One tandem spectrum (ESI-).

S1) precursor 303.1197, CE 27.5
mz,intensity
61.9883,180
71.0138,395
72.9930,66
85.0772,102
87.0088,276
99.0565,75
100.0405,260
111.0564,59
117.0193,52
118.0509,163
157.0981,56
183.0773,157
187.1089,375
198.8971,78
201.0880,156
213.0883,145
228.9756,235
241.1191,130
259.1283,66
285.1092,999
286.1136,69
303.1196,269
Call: Composition C12H19N2O7-; not identified further. Class: Carboxylic acids and derivatives.
Peaks: m/z 71.0138 C3H3O2-; m/z 72.9930 C2HO3-; m/z 85.0772 C4H9N2-; m/z 87.0088 C3H3O3-; m/z 99.0565 C4H7N2O-; m/z 100.0405 C4H6NO2-; m/z 111.0564 C5H7N2O-; m/z 117.0193 C4H5O4-; m/z 118.0509 C4H8NO3-; m/z 157.0981 C7H13N2O2-; m/z 183.0773 C8H11N2O3-; m/z 187.1089 C8H15N2O3-; m/z 201.0880 C8H13N2O4-; m/z 213.0883 C9H13N2O4- (loss of C3H6O3); m/z 285.1092 C12H17N2O6- (loss of H2O); m/z 303.1196 precursor

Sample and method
Species named by the depositors: Sedum alfredii
Instrument: Q Exactive
Title: Reference metabolome of Sedum alfredii, several tissues, redundant spectra removed
